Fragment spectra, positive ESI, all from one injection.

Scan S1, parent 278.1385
    81.0706 47 (C6H9+)
    95.0862 49 (C7H11+)
    115.9647 212
    156.9914 62
    213.9317 107
    232.1341 1000 (C14H18NO2+)
    250.0869 68
    260.1286 46 (C15H18NO3+)
    278.1402 316 (C15H20NO4+ (precursor))
Which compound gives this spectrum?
C15H20NO4+; most likely C15H19NO4 as [M+H]+. No structure assigned. Elutes at 12.8 min.

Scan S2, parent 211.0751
    70.0659 54
    81.0342 348 (C5H5O+)
    86.0971 90
    153.0703 58 (C12H9+)
    155.0859 240 (C12H11+)
    165.0704 69 (C13H9+)
    183.0809 1000 (C13H11O+)
    211.0759 246 (C14H11O2+ (precursor))
Best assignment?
The ion is C14H11O2+. Elutes at 12.9 min.

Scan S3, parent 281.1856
    81.0702 182 (C6H9+)
    83.0861 154 (C6H11+)
    95.0856 182 (C7H11+)
    97.1015 174 (C7H13+)
    109.0285 188 (C6H5O2+)
    121.0287 146 (C7H5O2+)
    121.1013 162 (C9H13+)
    156.1390 309 (C9H18NO+)
    167.1189 288 (C9H15N2O+)
    195.1138 332 (C10H15N2O2+)
    235.1817 165 (C14H23N2O+)
    237.1974 248 (C14H25N2O+)
    263.1746 201
    281.1868 1000 (C15H25N2O3+ (precursor))
What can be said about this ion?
The ion is C15H25N2O3+. Elutes at 12.9 min.

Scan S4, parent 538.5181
    60.0452 97 (C2H6NO+)
    81.0706 60 (C6H9+)
    95.0862 73 (C7H11+)
    252.2692 47 (C17H34N+)
    264.2684 48
    266.2844 48 (C18H36N+)
    270.2796 53 (C17H36NO+)
    284.2958 64 (C18H38NO+)
    294.2797 59 (C19H36NO+)
    308.2962 65 (C20H38NO+)
    312.2905 155 (C19H38NO2+)
    326.3064 218 (C20H40NO2+)
    520.5100 231 (C34H66NO2+)
    538.5203 1000 (C34H68NO3+ (precursor))
What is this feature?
The ion is C34H68NO3+. Elutes at 12.9 min.

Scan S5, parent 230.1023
    81.0342 205 (C5H5O+)
    86.0608 511 (C4H8NO+)
    97.0292 154 (C5H5O2+)
    98.0607 695 (C5H8NO+)
    105.0707 223 (C8H9+)
    152.0905 329
    165.9624 220
    182.0824 395 (C9H12NO3+)
    184.0835 311
    194.0817 1000 (C10H12NO3+)
    194.1009 273
    212.0934 474 (C10H14NO4+)
    212.1108 189
    212.1295 212
Best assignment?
The ion is C10H16NO5+. Elutes at 12.9 min.

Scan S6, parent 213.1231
    61.0292 20 (C2H5O2+)
    131.9301 20
    135.0921 254 (C8H11N2+)
    149.1077 78 (C9H13N2+)
    151.0871 29 (C8H11N2O+)
    165.1027 35 (C9H13N2O+)
    172.1702 28
    177.1028 467 (C10H13N2O+)
    195.1132 416 (C10H15N2O2+)
    213.1241 1000 (C10H17N2O3+ (precursor))
What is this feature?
C10H17N2O3+; most likely C10H16N2O3 as [M+H]+. No structure assigned. Elutes at 13.1 min.
Chance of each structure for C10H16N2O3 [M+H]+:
Cc1cnc(C)c(CC(O)C(O)CO)n1 (in silico) (8%)
4-(5,6-dimethylpyrazin-2-yl)butane-1,2,3-triol, Cc1ncc(CC(O)C(O)CO)nc1C (7%)
Cc1cnc(CC(O)C(O)CO)c(C)n1 (in silico) (4%)
not listed (81%)

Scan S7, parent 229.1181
    139.0871 82 (C7H11N2O+)
    149.0717 113 (C8H9N2O+)
    151.0870 1000 (C8H11N2O+)
    155.0858 68
    164.9848 88
    165.1029 128 (C9H13N2O+)
    175.0872 95 (C10H11N2O+)
    181.0975 96 (C9H13N2O2+)
    183.0811 224
    193.0976 724 (C10H13N2O2+)
    194.0813 93 (C10H12NO3+)
    211.0757 134
    211.1082 302 (C10H15N2O3+)
    229.1190 463 (C10H17N2O4+ (precursor))
Best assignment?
C10H17N2O4+; most likely C10H16N2O4 as [M+H]+. No structure assigned. Elutes at 13.1 min.

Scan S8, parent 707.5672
    86.0976 49 (C5H12N+)
    184.0739 624 (C5H15NO4P+)
    185.0783 134
    186.0780 49
    340.3218 191 (C21H42NO2+)
    566.5526 1000 (C36H72NO3+)
Identity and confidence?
The ion is C38H80N2O7P+. Elutes at 13.1 min.

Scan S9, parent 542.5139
    60.0452 340 (C2H6NO+)
    69.0706 67 (C5H9+)
    81.0709 99 (C6H9+)
    83.0862 89 (C6H11+)
    95.0862 144 (C7H11+)
    109.1017 79 (C8H13+)
    184.0741 108
    240.2693 69 (C16H34N+)
    252.2691 607 (C17H34N+)
    270.2799 743 (C17H36NO+)
    272.2593 235 (C16H34NO2+)
    383.1981 120
    506.4956 162 (C33H64NO2+)
    524.5054 1000 (C33H66NO3+)
Which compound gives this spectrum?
C33H68NO4+; most likely C33H67NO4 as [M+H]+. No structure assigned. Elutes at 13.2 min.

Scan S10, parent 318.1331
    60.0453 221 (C2H6NO+)
    71.0860 89 (C5H11+)
    74.0605 113 (C3H8NO+)
    106.0864 106 (C4H12NO2+)
    109.0287 64 (C6H5O2+)
    165.0427 77
    178.1586 68
    193.0860 94 (C11H13O3+)
    218.0820 695 (C12H12NO3+)
    236.0921 183 (C12H14NO4+)
    247.0850 281 (C13H13NO4+•)
    275.1714 120
    299.3141 243
    300.1239 1000 (C17H18NO4+)
What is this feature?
Level 4: C17H19NO5 | [M+H]+. Elutes at 13.2 min.

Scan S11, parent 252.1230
    86.0972 133 (C5H12N+)
    108.0451 88 (C6H6NO+)
    162.0918 507 (C10H12NO+)
    180.1028 50 (C10H14NO2+)
    196.0611 264 (C9H10NO4+)
    197.0624 41
    206.0816 40 (C11H12NO3+)
    210.0771 64 (C10H12NO4+)
    211.1449 241
    224.0923 797 (C11H14NO4+)
    224.1305 40
    225.0956 45
    234.1141 60 (C13H16NO3+)
    252.1247 1000 (C13H18NO4+ (precursor))
What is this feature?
The ion is C13H18NO4+. Elutes at 13.2 min.

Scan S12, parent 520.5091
    60.0452 40 (C2H6NO+)
    184.0740 223
    236.2382 95 (C16H30N+)
    252.2690 192 (C17H34N+)
    264.2691 1000 (C18H34N+)
    266.2838 66
    282.2802 155 (C18H36NO+)
    520.5103 335 (C34H66NO2+ (precursor))
Best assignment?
The ion is C34H66NO2+. Elutes at 13.3 min.

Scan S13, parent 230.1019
    81.0342 164 (C5H5O+)
    86.0609 700 (C4H8NO+)
    97.0292 176 (C5H5O2+)
    98.0608 792 (C5H8NO+)
    105.0707 201 (C8H9+)
    135.0450 208 (C8H7O2+)
    147.9524 232
    152.0908 407
    165.9636 166
    182.0814 362 (C9H12NO3+)
    194.0823 1000 (C10H12NO3+)
    194.1014 403
    212.0926 536 (C10H14NO4+)
    212.1279 247
Best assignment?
The ion is C10H16NO5+. Elutes at 13.3 min.

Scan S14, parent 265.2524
    57.0707 196 (C4H9+)
    67.0550 208 (C5H7+)
    69.0707 395 (C5H9+)
    81.0706 414 (C6H9+)
    83.0863 514 (C6H11+)
    95.0862 484 (C7H11+)
    97.1018 403 (C7H13+)
    109.1017 306 (C8H13+)
    111.1174 218 (C8H15+)
    121.1016 311 (C9H13+)
    135.1173 356 (C10H15+)
    149.1330 230 (C11H17+)
    247.2427 383 (C18H31+)
    265.2512 1000 (C18H33O+ (precursor))
Annotation?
FA 18:1, C18H34O2, [M+H-H2O]+ (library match). Elutes at 13.4 min.

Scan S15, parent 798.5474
    86.0970 51 (C5H12N+)
    184.0738 436 (C5H15NO4P+)
    262.2552 50
    264.2697 68 (C18H34N+)
    265.1093 48 (C14H17O5+)
    312.2916 159 (C19H38NO2+)
    326.3060 105 (C20H40NO2+)
    520.5048 62
    538.4299 52
    538.5214 1000 (C34H68NO3+)
Identity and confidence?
C40H81NO12P+; most likely C40H80NO12P as [M+H]+. No structure assigned. Elutes at 13.4 min.

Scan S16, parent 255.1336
    57.0707 404 (C4H9+)
    71.0863 250 (C5H11+)
    81.0707 125 (C6H9+)
    85.1019 120 (C6H13+)
    95.0862 191 (C7H11+)
    135.0922 154 (C8H11N2+)
    164.9848 112
    177.1027 1000 (C10H13N2O+)
    188.0014 274
    190.0013 552
    195.1134 547 (C10H15N2O2+)
    200.1070 232
    237.1241 800 (C12H17N2O3+)
    255.1367 486 (C12H19N2O4+ (precursor))
Best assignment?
C12H19N2O4+; most likely C12H18N2O4 as [M+H]+. No structure assigned. Elutes at 13.4 min.

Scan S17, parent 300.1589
    57.0707 53 (C4H9+)
    62.0609 158 (C2H8NO+)
    186.0919 101 (C12H12NO+)
    198.0919 284 (C13H12NO+)
    254.1544 1000 (C17H20NO+)
    255.1576 83
    283.2634 92
    300.1592 67 (C18H22NO3+ (precursor))
What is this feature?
The ion is C18H22NO3+. Elutes at 13.4 min.

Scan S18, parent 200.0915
    117.9600 132
    126.0918 58 (C7H12NO+)
    154.0865 1000 (C8H12NO2+)
    182.1180 67
    200.0935 296 (C9H14NO4+ (precursor))
What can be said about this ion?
The ion is C9H14NO4+. Likely class: Carboxylic acids and derivatives. Elutes at 13.4 min.

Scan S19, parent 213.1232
    103.0550 33 (C8H7+)
    105.0341 500 (C7H5O+)
    129.0702 35
    135.0448 42 (C8H7O2+)
    135.0921 243 (C8H11N2+)
    143.0860 35
    149.1078 85 (C9H13N2+)
    165.1029 30 (C9H13N2O+)
    167.0860 170
    171.0810 110
    177.1029 478 (C10H13N2O+)
    185.0968 96
    195.1133 426 (C10H15N2O2+)
    213.1240 1000 (C10H17N2O3+ (precursor))
What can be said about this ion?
C10H17N2O3+; most likely C10H16N2O3 as [M+H]+. No structure assigned. Elutes at 13.5 min.

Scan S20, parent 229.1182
    98.0605 73 (C5H8NO+)
    139.0868 73 (C7H11N2O+)
    149.0716 108 (C8H9N2O+)
    151.0870 1000 (C8H11N2O+)
    164.9851 72
    165.1027 119 (C9H13N2O+)
    175.0878 96 (C10H11N2O+)
    181.0980 103 (C9H13N2O2+)
    183.0810 190
    193.0977 789 (C10H13N2O2+)
    194.0815 98 (C10H12NO3+)
    211.0747 121
    211.1086 330 (C10H15N2O3+)
    229.1194 470 (C10H17N2O4+ (precursor))
Which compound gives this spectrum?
C10H17N2O4+; most likely C10H16N2O4 as [M+H]+. No structure assigned. Elutes at 13.5 min.

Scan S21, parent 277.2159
    67.0551 151 (C5H7+)
    69.0706 119 (C5H9+)
    79.0550 154 (C6H7+)
    81.0706 234 (C6H9+)
    93.0706 338 (C7H9+)
    95.0863 243 (C7H11+)
    107.0862 337 (C8H11+)
    109.1016 144 (C8H13+)
    121.1018 452 (C9H13+)
    133.1017 130 (C10H13+)
    135.1173 496 (C10H15+)
    147.1172 118 (C11H15+)
    149.1330 279 (C11H17+)
    277.2169 1000 (C18H29O2+ (precursor))
Best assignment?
The ion is C18H29O2+. Elutes at 13.5 min.

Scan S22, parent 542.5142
    60.0452 321 (C2H6NO+)
    67.0550 65 (C5H7+)
    69.0707 60 (C5H9+)
    81.0706 106 (C6H9+)
    83.0863 97 (C6H11+)
    95.0863 125 (C7H11+)
    97.1018 78 (C7H13+)
    109.1019 82 (C8H13+)
    240.2686 83
    252.2691 627 (C17H34N+)
    270.2799 768 (C17H36NO+)
    272.2593 214 (C16H34NO2+)
    506.4944 167 (C33H64NO2+)
    524.5052 1000 (C33H66NO3+)
Best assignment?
C33H68NO4+; most likely C33H67NO4 as [M+H]+. No structure assigned. Likely class: Sphingolipids. Elutes at 13.5 min.

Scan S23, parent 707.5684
    86.0972 49 (C5H12N+)
    184.0739 780 (C5H15NO4P+)
    185.0770 155
    186.0785 42
    340.3221 206 (C21H42NO2+)
    548.5373 69
    566.5519 1000 (C36H72NO3+)
Best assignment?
The ion is C38H80N2O7P+. Elutes at 13.6 min.

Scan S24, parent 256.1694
    69.0707 41 (C5H9+)
    110.0606 21 (C6H8NO+)
    143.0861 20 (C11H11+)
    171.0808 22 (C12H11O+)
    172.1125 38 (C12H14N+)
    186.1282 21 (C13H16N+)
    188.1074 348 (C12H14NO+)
    200.1073 497 (C13H14NO+)
    214.1231 45 (C14H16NO+)
    228.1754 100 (C16H22N+)
    256.1699 1000 (C17H22NO+ (precursor))
Annotation?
The ion is C17H22NO+. Elutes at 13.6 min.

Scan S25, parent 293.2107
    67.0550 268 (C5H7+)
    69.0705 108 (C5H9+)
    81.0707 463 (C6H9+)
    83.0859 108 (C6H11+)
    93.0703 105 (C7H9+)
    95.0863 498 (C7H11+)
    109.1019 281 (C8H13+)
    123.1171 162 (C9H15+)
    135.1169 107 (C10H15+)
    151.1120 229 (C10H15O+)
    163.1124 138 (C11H15O+)
    248.2016 156
    275.2022 243 (C18H27O2+)
    293.2122 1000 (C18H29O3+ (precursor))
Which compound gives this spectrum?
The ion is C18H29O3+. Elutes at 13.6 min.

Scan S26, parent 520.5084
    86.0971 47 (C5H12N+)
    184.0740 1000
    236.2381 81 (C16H30N+)
    252.2693 179 (C17H34N+)
    264.2692 941 (C18H34N+)
    266.2853 60 (C18H36N+)
    282.2799 147 (C18H36NO+)
    502.5004 41 (C34H64NO+)
    520.5106 275 (C34H66NO2+ (precursor))
What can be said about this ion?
Precursor ion composition C34H66NO2+; no structure assigned. Elutes at 13.7 min.

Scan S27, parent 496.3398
    57.0706 77 (C4H9+)
    60.0453 68 (C2H6NO+)
    67.0550 64 (C5H7+)
    69.0707 72 (C5H9+)
    71.0862 77 (C5H11+)
    81.0704 77 (C6H9+)
    86.0972 82 (C5H12N+)
    95.0860 132 (C7H11+)
    97.1014 57 (C7H13+)
    104.1077 374 (C5H14NO+)
    109.1017 73 (C8H13+)
    184.0740 1000 (C5H15NO4P+)
    242.2489 71 (C15H32NO+)
    243.2519 85
What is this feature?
lysophosphatidylcholine; LPC 16:0; C24H50NO7P; [M+H]+. Branching and the place of the chain on the backbone are not determined. Elutes at 13.7 min.

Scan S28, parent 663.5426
    60.0452 50 (C2H6NO+)
    95.0863 46 (C7H11+)
    128.0322 51
    184.0737 42 (C5H15NO4P+)
    421.2687 208
    495.2681 130
    522.5261 1000 (C34H68NO2+)
    576.4620 254
    645.4834 84
What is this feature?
Lipid PE-Cer 34:0;O2 (C36H75N2O6P, [M+H]+); chains and positions are not fixed. Elutes at 13.8 min.

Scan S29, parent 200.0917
    117.9600 58
    126.0918 54 (C7H12NO+)
    154.0866 1000 (C8H12NO2+)
    182.1178 46
    200.0929 303 (C9H14NO4+ (precursor))
Annotation?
The ion is C9H14NO4+. Likely class: Carboxylic acids and derivatives. Elutes at 13.8 min.

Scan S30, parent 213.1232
    61.0292 23 (C2H5O2+)
    72.0816 19 (C4H10N+)
    135.0921 233 (C8H11N2+)
    149.1077 83 (C9H13N2+)
    151.0869 31 (C8H11N2O+)
    165.1028 29 (C9H13N2O+)
    177.1028 470 (C10H13N2O+)
    195.1133 395 (C10H15N2O2+)
    213.1241 1000 (C10H17N2O3+ (precursor))
What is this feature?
The ion is C10H17N2O3+. Likely class: Diazines. Elutes at 13.8 min.

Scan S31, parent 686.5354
    145.1015 312 (C11H13+)
    147.1176 96 (C11H15+)
    149.1328 156 (C11H17+)
    199.1484 102 (C15H19+)
    201.1639 101 (C15H21+)
    213.1646 93 (C16H21+)
    215.1798 96 (C16H23+)
    227.1442 170 (C16H19O+)
    245.1545 209 (C16H21O2+)
    309.2587 1000 (C23H33+)
    319.2430 140 (C24H31+)
    337.2527 589 (C24H33O+)
    355.2636 606 (C24H35O2+)
    412.2852 134 (C26H38NO3+)
Best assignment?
C42H72NO6+; most likely C42H71NO6 as [M+H]+. No structure assigned. Elutes at 13.8 min.
Chance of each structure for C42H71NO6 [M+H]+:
CCCCCCCCCCCCCCCC(=O)OC1CCC2(C)C(CCC3C2CC(=O)C2(C)C(C(C)CCC(=O)NCC(=O)O)CCC32)C1 (in silico) (18%)
not listed (82%)

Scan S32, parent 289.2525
    69.0708 291 (C5H9+)
    81.0707 684 (C6H9+)
    83.0863 267 (C6H11+)
    93.0706 1000 (C7H9+)
    95.0863 687 (C7H11+)
    107.0862 398 (C8H11+)
    109.1020 612 (C8H13+)
    121.1017 427 (C9H13+)
    123.1175 469 (C9H15+)
    133.1022 320 (C10H13+)
    135.1173 388 (C10H15+)
    147.1173 344 (C11H15+)
    271.1722 258
    289.2549 438 (C20H33O+ (precursor))
Best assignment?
The ion is C20H33O+. Elutes at 13.8 min.

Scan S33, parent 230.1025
    81.0340 142 (C5H5O+)
    86.0608 620 (C4H8NO+)
    97.0290 218 (C5H5O2+)
    98.0607 613 (C5H8NO+)
    105.0708 237 (C8H9+)
    148.0871 117
    152.0910 430
    166.0872 130 (C9H12NO2+)
    182.0820 375 (C9H12NO3+)
    194.0813 1000 (C10H12NO3+)
    194.1008 352
    212.0928 582 (C10H14NO4+)
    212.1111 119
    212.1290 164
Annotation?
The ion is C10H16NO5+. Elutes at 13.8 min.

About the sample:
Source given for the study: cereal vinegar sediment (food)
Acquired on: Q Exactive HF-X
Extract: 80% methanol
Method: positive mode, HSS T3, Q Exactive HF-X
Material: cereal vinegar sediment
Study: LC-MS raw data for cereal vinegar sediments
Tags: cereal vinegar sediment, LC-MS
Repository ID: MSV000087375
